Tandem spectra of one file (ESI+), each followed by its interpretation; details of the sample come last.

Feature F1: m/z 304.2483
strong (>30%): 268.227 [C16H30NO2+ loss of 2 H2O] 304.248 [C16H34NO4+ precursor] 286.238 [C16H32NO3+ loss of H2O] 81.070 [C6H9+]
medium (5-30%): 95.086 [C7H11+] 250.217 [C16H28NO+ loss of 3 H2O] 109.101 [C8H13+ loss of C8H21NO4] 93.070 [C7H9+] 107.086 [C8H11+ loss of C8H23NO4] 121.101 [C9H13+ loss of C7H21NO4]
Likely formula C16H33NO4 ([M+H]+, ion C16H34NO4+). (p = 0.96). RT 479 s.

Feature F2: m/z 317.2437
strong (>30%): 317.244 [C16H33N2O4+ precursor] 72.081 [C4H10N+] 86.097 [C5H12N+]
medium (5-30%): 300.217 [C16H30NO4+ loss of NH3] 87.100 158.138 157.134 [C8H17N2O+ loss of C8H16O3] 238.217 [C15H28NO+ loss of CH5NO3] 81.070 [C6H9+] 282.206 [C16H28NO3+ loss of H2O + NH3]
Likely formula C16H32N2O4 ([M+H]+, ion C16H33N2O4+). (p = 0.71). RT 480 s.

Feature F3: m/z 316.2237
strong (>30%): 86.097 [C5H12N+] 157.134 [C8H17N2O+ loss of C7H13NO3]
medium (5-30%): 185.129 [C9H17N2O2+ loss of C6H13NO2] 203.140 [C9H19N2O3+ loss of C6H11NO] 132.102 [C6H14NO2+ loss of C9H16N2O2]
Likely formula C15H29N3O4 ([M+H]+, ion C15H30N3O4+). (p = 1.00). RT 480 s.
Chance of each structure for C15H29N3O4 [M+H]+: Leu-Ala-Leu, CC(C)CC(N)C(=O)NC(C)C(=O)NC(CC(C)C)C(=O)O, p=0.13; other, p=0.87

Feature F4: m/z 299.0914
strong (>30%): 179.034 [C9H7O4+ loss of C8H8O] 197.045 [C9H9O5+ loss of C8H6]
medium (5-30%): 299.090 [C17H15O5+ precursor]
weak (<5%): 137.024 [C7H5O3+ loss of C10H10O2]
Best ion formula, uncertain: C17H15O5+. (p = 0.51). RT 481 s.

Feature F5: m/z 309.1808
strong (>30%): 86.097 [C5H12N+] 196.097 [C10H14NO3+ loss of C6H11NO] 136.076 [C8H10NO+ loss of C8H15NO3] 179.071 [C10H11O3+ loss of C6H14N2O]
medium (5-30%): 137.060 [C8H9O2+ loss of C8H16N2O2] 147.044 [C9H7O2+ loss of C7H18N2O2] 119.049 [C8H7O+ loss of C8H18N2O3] 309.181 [C16H25N2O4+ precursor]
weak (<5%): 177.055
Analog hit: Ile-Tyr | CCC(C)C(N)C(=O)NC(Cc1ccc(O)cc1)C(=O)O | [M+H]+ | delta +14.0157 | +CH2. Ion C16H25N2O4+, neutral C16H24N2O4. Probably one more CH2 (methylated form or homolog); the site is not known. Treat the relationship as a lead only. RT 482 s.

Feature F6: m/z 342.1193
strong (>30%): 306.097 [C15H16NO6+ loss of 2 H2O] 70.066 [C4H8N+] 120.081 [C8H10N+] 324.108 [C15H18NO7+ loss of H2O] 278.103 [C14H16NO5+ loss of CH2O2 + H2O] 91.054 [C7H7+] 244.097 [C14H14NO3+ loss of CH6O5] 130.065 [C9H8N+] 198.092 [C13H12NO+ loss of C2H8O7]
medium (5-30%): 183.150
Likely formula C15H19NO8 ([M+H]+, ion C15H20NO8+). Class: Carboxylic acids and derivatives. (p = 0.96). RT 482 s.
Chance of each structure for C15H19NO8 [M+H]+: O=C(O)C(Cc1ccccc1)NCC(=O)C(O)C(O)C(O)C(=O)O, p=0.13; O=C(O)C(Cc1ccccc1)NC(=O)C1OC(O)C(O)C(O)C1O (in silico), p=0.11; other, p=0.76

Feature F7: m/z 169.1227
strong (>30%): 85.065 [C5H9O+ loss of C5H8O] 133.101 [C10H13+ loss of 2 H2O] 81.070 [C6H9+ loss of C4H8O2] 71.050 [C4H7O+ loss of C6H10O] 151.112 [C10H15O+ loss of H2O] 109.101 [C8H13+ loss of C2H4O2] 105.070 [C8H9+ loss of C2H8O2] 107.086 [C8H11+ loss of C2H6O2] 91.054 [C7H7+ loss of C3H10O2]
medium (5-30%): 79.055 [C6H7+ loss of C4H10O2]
Ion formula C10H17O2+; adduct and structure open. (p = 1.00). RT 483 s.

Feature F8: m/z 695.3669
strong (>30%): 222.113 [C12H16NO3+] 695.367 [C37H51N4O9+ precursor]
medium (5-30%): 123.044 [C7H7O2+] 165.055 [C9H9O3+] 293.186 [C16H25N2O3+] 221.129 [C12H17N2O2+]
weak (<5%): 100.076 [C5H10NO+] 112.112 [C7H14N+]
Ion formula C37H51N4O9+; adduct and structure open. Class: Phenols. (p = 0.99). RT 484 s.

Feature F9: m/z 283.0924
strong (>30%): 248.056 [C12H10NO5+ loss of H2O + NH3] 202.050 [C11H8NO3+ loss of CH7NO3] 220.061 [C11H10NO4+ loss of CH5NO2] 130.050 [C5H8NO3+ loss of C7H7NO3] 136.040 [C7H6NO2+ loss of C5H9NO4]
medium (5-30%): 174.055 [C10H8NO2+ loss of C2H7NO4] 283.092 [C12H15N2O6+ precursor] 247.072 [C12H11N2O4+ loss of 2 H2O] 266.066 [C12H12NO6+ loss of NH3] 85.029 [C4H5O2+ loss of C8H10N2O4]
Ion formula C12H15N2O6+; adduct and structure open. Class: Carboxylic acids and derivatives. (p = 1.00). RT 486 s.

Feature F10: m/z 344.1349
strong (>30%): 147.044 [C9H7O2+ loss of C6H15NO6] 165.055 [C9H9O3+ loss of C6H13NO5]
medium (5-30%): 85.029 [C4H5O2+] 86.097 119.049 [C8H7O+]
weak (<5%): 185.165
Ion formula C15H22NO8+; adduct and structure open. Class: Organooxygen compounds. (p = 1.00). RT 486 s.

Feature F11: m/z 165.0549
strong (>30%): 147.044 [C9H7O2+ loss of H2O] 119.049 [C8H7O+ loss of CH2O2]
medium (5-30%): 91.054 [C7H7+ loss of C2H2O3]
Ion formula C9H9O3+; adduct and structure open. (p = 1.00). RT 486 s.

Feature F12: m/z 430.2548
strong (>30%): 250.192 [C14H24N3O+ loss of C6H12O6] 268.202 [C14H26N3O2+ loss of C6H10O5] 430.261
medium (5-30%): 125.071 [C6H9N2O+] 142.098 [C6H12N3O+] 81.044 124.087 [C6H10N3+] 86.095 72.080 [C4H10N+] 107.059
Likely formula C20H35N3O7 ([M+H]+, ion C20H36N3O7+). Class: Fatty Acyls. (p = 0.95). RT 489 s.
Chance of each structure for C20H35N3O7 [M+H]+: CCCCCCCC(=O)NC(COC1OC(CO)C(O)C(O)C1O)Cc1cnc[nH]1 (in silico), p=0.22; other, p=0.78

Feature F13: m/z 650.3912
strong (>30%): 590.370 [C33H52NO8+ loss of C2H4O2] 650.391 [C35H56NO10+ precursor] 428.317 [C27H42NO3+] 253.195 [C19H25+] 410.306 [C27H40NO2+] 271.206 [C19H27O+]
medium (5-30%): 381.280 [C26H37O2+] 157.102 [C12H13+] 70.066 [C4H8N+] 121.065 [C8H9O+]
Likely formula C35H55NO10 ([M+H]+, ion C35H56NO10+). Class: Steroids and steroid derivatives. (p = 0.97). RT 489 s.

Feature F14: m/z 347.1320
strong (>30%): 347.132 [C13H24NaO9+ precursor] 301.126 [C12H22NaO7+ loss of CH2O2]
medium (5-30%): 185.079 [C7H14NaO4+ loss of C6H10O5] 203.053 [C6H12NaO6+ loss of C7H12O3] 285.131 [C12H22NaO6+ loss of CH2O3]
Likely formula C13H24O9 ([M+Na]+, ion C13H24NaO9+). (p = 0.99). RT 491 s.
Chance of each structure for C13H24O9 [M+Na]+: O=C(O)C(O)CCCCCOC1OC(CO)C(O)C(O)C1O (in silico), p=0.11; other, p=0.89

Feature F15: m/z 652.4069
strong (>30%): 592.386 [C33H54NO8+ loss of C2H4O2] 652.407 [C35H58NO10+ precursor] 273.222 [C19H29O+] 161.133 [C12H17+] 430.332 [C27H44NO3+] 412.322 [C27H42NO2+]
medium (5-30%): 255.211 [C19H27+] 383.295 [C26H39O2+] 70.066 [C4H8N+] 472.343 [C29H46NO4+ loss of C6H12O6]
Likely formula C35H57NO10 ([M+H]+, ion C35H58NO10+). Class: Steroids and steroid derivatives. (p = 0.98). RT 493 s.
Chance of each structure for C35H57NO10 [M+H]+: CC(=O)OC1CC(CO)CNC12OC1CC3C4CCC5CC(OC6OC(CO)C(O)C(O)C6O)CCC5(C)C4CCC3(C)C1C2C (in silico), p=0.11; other, p=0.89

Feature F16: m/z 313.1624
strong (>30%): 313.162 [C12H21N6O4+ precursor] 120.081 [C8H10N+ loss of C4H11N5O4] 295.152 [C12H19N6O3+ loss of H2O]
weak (<5%): 166.086 [C9H12NO2+ loss of C3H9N5O2] 193.050 103.054 [C8H7+]
Formula C12H20N6O4 ([M+H]+), rings plus double bonds: 6. No structure assigned. RT 494 s.

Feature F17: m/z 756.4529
strong (>30%): 738.444 [C39H64NO12+ loss of H2O]
medium (5-30%): 255.211 [C19H27+] 84.081 [C5H10N+] 756.455 [C39H66NO13+ precursor] 85.029 [C4H5O2+] 112.076 [C6H10NO+] 161.133 [C12H17+] 97.029 [C5H5O2+] 127.039 [C6H7O3+] 147.117 [C11H15+]
Likely formula C39H65NO13 ([M+H]+, ion C39H66NO13+). Class: Steroids and steroid derivatives. (p = 0.99). RT 494 s.
Chance of each structure for C39H65NO13 [M+H]+: CC1CNC2(OC3CC4C5CCC6CC(OC7OC(CO)C(OC8OC(CO)C(O)C(O)C8O)C(O)C7O)CCC6(C)C5CCC4(C)C3C2C)C(O)C1 (in silico), p=0.07; CC1CNC2(OC3CC4C5CCC6CC(OC7OC(CO)C(O)C(O)C7OC7OC(CO)C(O)C(O)C7O)CCC6(C)C5CCC4(C)C3C2C)C(O)C1 (in silico), p=0.06; other, p=0.87

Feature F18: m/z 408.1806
strong (>30%): 162.022 [C5H8NO3S+] 262.111 [C11H20NO4S+ loss of C5H10N2O3] 116.017 [C4H6NOS+] 83.086 [C6H11+]
medium (5-30%): 159.084 [C8H15OS+] 144.012 [C5H6NO2S+] 84.045 [C4H6NO+] 333.148 [C14H25N2O5S+ loss of C2H5NO2] 279.137 [C11H23N2O4S+ loss of C5H7NO3] 120.081 [C8H10N+]
Likely formula C16H29N3O7S ([M+H]+, ion C16H30N3O7S+). Class: Carboxylic acids and derivatives. (p = 0.98). RT 495 s.
Chance of each structure for C16H29N3O7S [M+H]+: CCCC(CCO)SCC(NC(=O)CCC(N)C(=O)O)C(=O)NCC(=O)O, p=0.30; other, p=0.70

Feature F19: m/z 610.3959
strong (>30%): 592.386 [C33H54NO8+ loss of H2O] 255.211 [C19H27+] 610.396 [C33H56NO9+ precursor]
medium (5-30%): 161.133 [C12H17+] 100.076 [C5H10NO+] 147.117 [C11H15+] 159.117 [C12H15+] 85.029 [C4H5O2+] 435.275 [C25H39O6+ loss of C8H17NO3] 91.039 [C3H7O3+]
Likely formula C33H55NO9 ([M+H]+, ion C33H56NO9+). Class: Steroids and steroid derivatives. (p = 0.99). RT 495 s.
Chance of each structure for C33H55NO9 [M+H]+: CC1C2C(CC3C4CCC5CC(OC6OC(CO)C(O)C(O)C6O)CCC5(C)C4CCC32C)OC12NCC(CO)CC2O (in silico), p=0.14; other, p=0.86

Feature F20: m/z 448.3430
strong (>30%): 430.333 [C27H44NO3+ loss of H2O] 448.343 [C27H46NO4+ precursor]
medium (5-30%): 273.222 [C19H29O+ loss of C8H17NO3] 161.133 [C12H17+] 255.211 [C19H27+ loss of C8H19NO4] 100.076 [C5H10NO+] 383.296 [C26H39O2+ loss of CH7NO2] 147.117 [C11H15+]
weak (<5%): 128.071 [C6H10NO2+] 156.102 [C8H14NO2+]
Ion formula C27H46NO4+; adduct and structure open. Class: Steroids and steroid derivatives. (p = 1.00). RT 496 s.

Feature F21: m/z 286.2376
strong (>30%): 268.227 [C16H30NO2+ loss of H2O] 286.238 [C16H32NO3+ precursor]
medium (5-30%): 95.086 [C7H11+ loss of C9H21NO3] 81.070 [C6H9+] 183.029 184.033 201.082 109.101 [C8H13+ loss of C8H19NO3] 181.069 88.040 [C3H6NO2+ loss of C13H26O]
Ion formula C16H32NO3+; adduct and structure open. (p = 0.99). RT 497 s.

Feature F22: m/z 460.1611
strong (>30%): 191.034 [C10H7O4+] 237.040 [C11H9O6+]
medium (5-30%): 219.030 [C11H7O5+] 104.071 [C4H10NO2+] 357.098 [C19H17O7+ loss of C4H9NO2] 311.092 [C18H15O5+ loss of C5H11NO4] 195.029 [C9H7O5+] 87.044 [C4H7O2+] 177.019 [C9H5O4+]
weak (<5%): 163.039 [C9H7O3+]
Ion formula C23H26NO9+; adduct and structure open. (p = 0.93). RT 499 s.

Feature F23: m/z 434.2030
strong (>30%): 85.029 [C4H5O2+] 73.029 [C3H5O2+] 97.029 [C5H5O2+] 145.050 [C6H9O4+] 127.039 [C6H7O3+] 416.351 115.039 [C5H7O3+]
medium (5-30%): 415.341 133.050 [C5H9O4+] 161.133 [C12H17+]
Ion formula C19H32NO10+; adduct and structure open. Class: Organooxygen compounds. (p = 1.00). RT 500 s.

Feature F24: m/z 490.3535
strong (>30%): 430.333 [C27H44NO3+ loss of C2H4O2] 490.354 [C29H48NO5+ precursor] 161.133 [C12H17+] 273.221 [C19H29O+]
medium (5-30%): 412.322 [C27H42NO2+ loss of C2H6O3] 255.211 [C19H27+] 383.296 [C26H39O2+ loss of C3H9NO3] 121.065 [C8H9O+] 70.066 [C4H8N+] 147.117 [C11H15+]
Ion formula C29H48NO5+; adduct and structure open. Class: Steroids and steroid derivatives. (p = 1.00). RT 501 s.

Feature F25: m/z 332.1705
strong (>30%): 250.144 [C14H20NO3+ loss of CH6O4] 268.155 [C14H22NO4+ loss of CH2O2 + H2O]
medium (5-30%): 96.045 [C5H6NO+] 84.045 [C4H6NO+] 332.172 [C15H26NO7+ precursor] 286.165 [C14H24NO5+ loss of CH2O2] 149.096 [C10H13O+ loss of C5H13NO6] 123.117 [C9H15+] 204.139 [C13H18NO+ loss of C2H8O6] 222.150 [C13H20NO2+ loss of C2H6O5]
Ion formula C15H26NO7+; adduct and structure open. Class: Carboxylic acids and derivatives. (p = 0.98). RT 502 s.

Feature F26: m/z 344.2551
strong (>30%): 72.081 [C4H10N+] 171.150 [C9H19N2O+ loss of C8H15NO3]
medium (5-30%): 146.118 [C7H16NO2+ loss of C10H18N2O2] 86.097 [C5H12N+] 199.145 [C10H19N2O2+ loss of C7H15NO2] 207.056 206.054 147.044 [C9H7O2+ loss of C8H27N3O2] 205.050
weak (<5%): 327.114
Likely formula C17H33N3O4 ([M+H]+, ion C17H34N3O4+). Class: Polypeptides. (p = 0.97). RT 502 s.
Chance of each structure for C17H33N3O4 [M+H]+: CCC(C)C(NC(=O)C(NC(=O)C(N)C(C)C)C(C)C)C(=O)OC (in silico), p=0.10; other, p=0.90

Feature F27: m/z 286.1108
strong (>30%): 286.111 [C13H20NO4S+ precursor] 201.082 181.068 [C10H13OS+ loss of C3H7NO3] 165.091 [C10H13O2+ loss of C3H7NO2S] 88.040 [C3H6NO2+ loss of C10H14O2S] 111.044 [C6H7O2+ loss of C7H13NO2S] 97.065 [C6H9O+ loss of C7H11NO3S] 155.016 [C7H7O2S+ loss of C6H13NO2] 111.027 [C6H7S+ loss of C7H13NO4] 159.035
Likely formula C13H19NO4S ([M+H]+, ion C13H20NO4S+). Class: Carboxylic acids and derivatives. (p = 0.73). RT 504 s.

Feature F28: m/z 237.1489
strong (>30%): 237.149 [C14H21O3+ precursor] 173.133 [C13H17+ loss of CH2O2 + H2O] 219.139 [C14H19O2+ loss of H2O] 131.086 [C10H11+ loss of C4H10O3] 93.070 [C7H9+ loss of C7H12O3] 201.128 [C14H17O+ loss of 2 H2O] 135.081 [C9H11O+ loss of C5H10O2]
medium (5-30%): 79.055 [C6H7+ loss of C8H14O3] 192.066 85.065
Level 3: related to the [M+H]+ ion of 8-[3-oxo-2-[(E)-pent-2-enyl]cyclopenten-1-yl]octanoic acid, CCC=CCC1=C(CCCCCCCC(=O)O)CCC1=O, with -C4H8 (-56.0626 Da). Ion C14H21O3+, neutral C14H20O3. Treat the relationship as a lead only. RT 505 s.

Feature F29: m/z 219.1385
strong (>30%): 219.138 [C14H19O2+ precursor] 201.128 [C14H17O+ loss of H2O] 159.117 [C12H15+ loss of C2H4O2] 173.133 [C13H17+ loss of CH2O2] 131.086 [C10H11+ loss of C4H8O2] 183.117 [C14H15+ loss of 2 H2O] 145.102 [C11H13+ loss of C3H6O2] 191.034
medium (5-30%): 117.070 [C9H9+ loss of C5H10O2] 91.054 [C7H7+ loss of C7H12O2]
The ion is best explained as C14H19O2+. Co-elutes with F28, which gives this ion as a fragment: possibly formed in the source. RT 505 s.

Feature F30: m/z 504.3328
strong (>30%): 444.312 [C27H42NO4+ loss of C2H4O2] 273.221 [C19H29O+] 161.133 [C12H17+] 504.332 [C29H46NO6+ precursor] 255.211 [C19H27+]
medium (5-30%): 100.039 [C4H6NO2+] 426.301 [C27H40NO3+ loss of C2H6O3] 486.323 [C29H44NO5+ loss of H2O] 192.102 [C11H14NO2+] 147.117 [C11H15+]
Ion formula C29H46NO6+; adduct and structure open. Class: Steroids and steroid derivatives. (p = 1.00). RT 505 s.

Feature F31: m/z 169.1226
strong (>30%): 85.065 [C5H9O+ loss of C5H8O] 133.101 [C10H13+ loss of 2 H2O] 81.070 [C6H9+ loss of C4H8O2] 71.050 [C4H7O+ loss of C6H10O] 151.112 [C10H15O+ loss of H2O] 109.101 [C8H13+ loss of C2H4O2] 107.086 [C8H11+ loss of C2H6O2] 91.054 [C7H7+ loss of C3H10O2] 105.070 [C8H9+ loss of C2H8O2]
medium (5-30%): 79.055 [C6H7+ loss of C4H10O2]
Ion formula C10H17O2+; adduct and structure open. (p = 1.00). RT 506 s.

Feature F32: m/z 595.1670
strong (>30%): 287.055 [C15H11O6+]
medium (5-30%): 576.391 85.029 [C4H5O2+] 577.393 255.211 [C19H27+] 161.133 [C12H17+] 71.050 [C4H7O+] 84.081
weak (<5%): 435.275
Ion formula C27H31O15+; adduct and structure open. Class: Flavonoids. (p = 1.00). RT 507 s.

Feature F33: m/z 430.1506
strong (>30%): 207.029 [C10H7O5+]
medium (5-30%): 327.087 [C18H15O6+ loss of C4H9NO2] 179.034 [C9H7O4+] 225.040 [C10H9O6+] 104.071 [C4H10NO2+] 137.024 [C7H5O3+] 131.118 87.044 [C4H7O2+]
weak (<5%): 273.221
Likely formula C22H23NO8 ([M+H]+, ion C22H24NO8+). (p = 0.90). RT 507 s.

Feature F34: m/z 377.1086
strong (>30%): 129.055 [C6H9O3+]
medium (5-30%): 85.029 [C4H5O2+] 127.039 [C6H7O3+] 109.029 [C6H5O2+] 81.034 [C5H5O+] 159.029 [C6H7O5+] 97.029 [C5H5O2+] 101.060 [C5H9O2+] 87.008 [C3H3O3+]
weak (<5%): 105.018 [C3H5O4+]
Ion formula C15H21O11+; adduct and structure open. (p = 0.99). RT 507 s.

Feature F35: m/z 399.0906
strong (>30%): 399.091 [C15H20NaO11+ precursor] 355.101 [C14H20NaO9+ loss of CO2]
medium (5-30%): 313.090 [C12H18NaO8+ loss of C3H2O3] 151.037 [C6H8NaO3+] 227.053 [C8H12NaO6+ loss of C7H8O5]
weak (<5%): 271.043 [C9H12NaO8+ loss of C6H8O3] 84.081 81.070 [C6H9+] 150.029 179.032 [C7H8NaO4+]
Likely formula C15H20O11 ([M+Na]+, ion C15H20NaO11+). (p = 0.97). RT 508 s.
Chance of each structure for C15H20O11 [M+Na]+: Furaneol 4-(6-malonylglucoside), CC1=C(OC2OC(COC(=O)CC(=O)O)C(O)C(O)C2O)C(=O)C(C)O1, p=0.44; CC1=C(OC2OC(COC(=O)CC(=O)O)C(O)C(O)C2O)OC(C)C1=O, p=0.08; other, p=0.48

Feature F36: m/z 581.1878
strong (>30%): 107.049 [C7H7O+]
medium (5-30%): 431.135 [C22H23O9+ loss of C5H10O5] 395.113 259.060 [C14H11O5+] 353.103 [C20H17O6+] 419.113 [C24H19O7+ loss of C3H14O7] 449.124 [C25H21O8+ loss of C2H12O6] 247.060 [C13H11O5+] 407.114 365.103
Likely formula C27H32O14 ([M+H]+, ion C27H33O14+). (p = 0.79). RT 509 s.
Chance of each structure for C27H34O15 [M+H-H2O]+: Phloretin + C-Hex, C-Hex, O=C(CCc1ccc(O)cc1)c1c(O)c(C2OC(CO)C(O)C(O)C2O)c(O)c(C2OC(CO)C(O)C(O)C2O)c1O, p=0.10; other, p=0.90

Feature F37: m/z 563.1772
strong (>30%): 107.049 [C7H7O+]
medium (5-30%): 419.113 [C24H19O7+ loss of C3H12O6] 407.113 431.134 [C22H23O9+ loss of C5H8O4] 449.125 [C25H21O8+ loss of C2H10O5] 353.103 [C20H17O6+] 485.145 [C25H25O10+ loss of C2H6O3] 301.071 [C16H13O6+] 259.060 [C14H11O5+] 177.055 [C10H9O3+]
Ion formula C27H31O13+; adduct and structure open. (p = 0.98). RT 509 s.

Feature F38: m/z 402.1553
strong (>30%): 179.034 [C9H7O4+] 299.091 [C17H15O5+ loss of C4H9NO2]
medium (5-30%): 197.045 [C9H9O5+] 104.071 [C4H10NO2+]
Best ion formula, uncertain: C21H24NO7+. (p = 0.69). RT 509 s.

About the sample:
Source: Solanum lycopersicum
Instrument: Q Exactive
Preparation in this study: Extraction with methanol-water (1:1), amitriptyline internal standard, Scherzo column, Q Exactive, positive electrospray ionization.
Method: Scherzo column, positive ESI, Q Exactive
Extract: methanol-water (1:1)
Material: Core
Study: Tomato Endophyte Positive Mode
MassIVE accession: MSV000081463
